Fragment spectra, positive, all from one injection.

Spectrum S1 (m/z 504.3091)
55.0548, 50 [C4H7+]; 57.0341, 58 [C3H5O+]; 67.0547, 170 [C5H7+]; 69.0703, 85 [C5H9+]; 79.0545, 70 [C6H7+]; 81.0702, 212 [C6H9+]; 83.0857, 53 [C6H11+]; 93.0701, 117 [C7H9+]
95.0857, 190 [C7H11+]; 107.0857, 78 [C8H11+]; 109.1013, 86 [C8H13+]; 121.1012, 82 [C9H13+]; 226.2175, 64 [C14H28NO+]; 363.2900, 999 [C23H39O3+]
ID: Fragments are those of a lysophosphatidylethanolamine. Mass fits LPE 20:3, C25H46NO7P, as [M+H]+. RT 5.2 min.

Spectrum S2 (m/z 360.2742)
56.0501, 44 [C3H6N+]; 60.0449, 460 [C2H6NO+]; 88.0395, 122 [C3H6NO2+]; 88.0759, 35; 95.0857, 23; 100.0760, 74 [C5H10NO+]; 106.0500, 999 [C3H8NO3+]; 116.0709, 85 [C5H10NO2+]
128.0705, 31; 160.0969, 311 [C7H14NO3+]; 178.1080, 24; 227.2009, 365 [C14H27O2+]; 342.2629, 41; 360.2744, 117 [C19H38NO5+ precursor]
ID: Ion C19H38NO5+, likely [M+H]+ of C19H37NO5; structure open. Class: Carboxylic acids and derivatives. (p = 0.93). RT 5.0 min.

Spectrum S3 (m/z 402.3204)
70.0657, 33 [C4H8N+]; 84.0810, 118 [C5H10N+]; 85.0287, 95 [C4H5O2+]; 115.0868, 64; 129.1024, 117; 130.0863, 52 [C6H12NO2+]; 130.1062, 28; 147.1132, 44
149.0602, 79 [C9H9O2+]; 220.1540, 37 [C10H22NO4+]; 226.2169, 81 [C14H28NO+]; 296.2587, 35 [C18H34NO2+]; 366.3221, 27; 402.3230, 999 [C22H44NO5+ precursor]
ID: [M+H]+ of CAR 15:0;O, C22H43NO5 (rule-based lipid annotation). The places of the oxygens and of any double bond are not determined. RT 4.8 min.

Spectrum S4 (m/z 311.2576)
55.0548, 221 [C4H7+]; 57.0341, 282 [C3H5O+]; 57.0704, 166 [C4H9+]; 67.0547, 248 [C5H7+]; 69.0703, 523 [C5H9+]; 81.0702, 429 [C6H9+]; 83.0858, 456 [C6H11+]; 93.0700, 191 [C7H9+]
95.0857, 348 [C7H11+]; 97.1013, 291 [C7H13+]; 107.0857, 149 [C8H11+]; 121.1013, 297 [C9H13+]; 135.1169, 247 [C10H15+]; 311.2605, 999 [C19H35O3+ precursor]
ID: [M+H-H2O]+ of MG 16:1, C19H36O4; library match, given at the level the spectrum supports. RT 4.8 min.

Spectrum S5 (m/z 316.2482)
57.0705, 24; 70.0656, 42 [C4H8N+]; 72.0447, 25; 73.0288, 54 [C3H5O2+]; 88.0758, 128 [C4H10NO+]; 106.0864, 234 [C4H12NO2+]; 116.0707, 999 [C5H10NO2+]; 134.0813, 305 [C5H12NO3+]
226.2169, 561 [C14H28NO+ (loss of C3H6O3)]; 255.2322, 34
ID: The ion is C17H34NO4+. (p = 1.00). RT 5.3 min.

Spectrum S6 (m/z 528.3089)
67.0547, 190 [C5H7+]; 69.0703, 67 [C5H9+]; 79.0545, 130 [C6H7+]; 81.0701, 176 [C6H9+]; 91.0543, 145 [C7H7+]; 93.0700, 210 [C7H9+]; 95.0856, 166 [C7H11+]; 105.0702, 98 [C8H9+]
107.0858, 108 [C8H11+]; 119.0859, 103 [C9H11+]; 121.1013, 54 [C9H13+]; 131.0859, 106 [C10H11+]; 133.1013, 51 [C10H13+]; 387.2899, 999 [C25H39O3+]
ID: [M+H]+ of LPE 22:5, C27H46NO7P (rule-based lipid annotation). RT 5.2 min.

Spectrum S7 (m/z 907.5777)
57.0706, 38; 62.0606, 200 [C2H8NO+]; 71.0860, 47 [C5H11+]; 89.0598, 57 [C4H9O2+]; 109.1003, 49; 155.0100, 74 [C3H8O5P+]; 181.8833, 39; 221.2817, 38
281.3466, 43; 282.2807, 70; 313.2741, 999 [C19H37O3+]; 436.2816, 194 [C21H43NO6P+]; 454.2946, 241
ID: The ion is C42H89N2O14P2+. (p = 0.97). RT 5.3 min.

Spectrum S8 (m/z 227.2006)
55.0547, 38 [C4H7+]; 57.0704, 127 [C4H9+]; 67.0547, 56 [C5H7+]; 69.0703, 52 [C5H9+]; 71.0859, 61 [C5H11+]; 81.0702, 60 [C6H9+]; 83.0857, 51 [C6H11+]; 85.1013, 38 [C6H13+]
95.0854, 47 [C7H11+]; 97.1014, 87 [C7H13+]; 109.1013, 66 [C8H13+]; 125.0962, 111 [C8H13O+]; 189.1124, 62; 227.2008, 999 [C14H27O2+ precursor]
ID: The ion is C14H27O2+. (p = 1.00). RT 5.1 min.

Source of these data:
Source: Homo sapiens
Mass spectrometer: Q Exactive
Sample: time: day 18; clinical group: Staphylococcus aureus device infection; treatment: bacteriophage therapy with antibiotics; material: saliva swab; method: C18 reverse phase, positive ESI, Q Exactive; extract: methanol-water (4:1)
Title: Bacteriophage
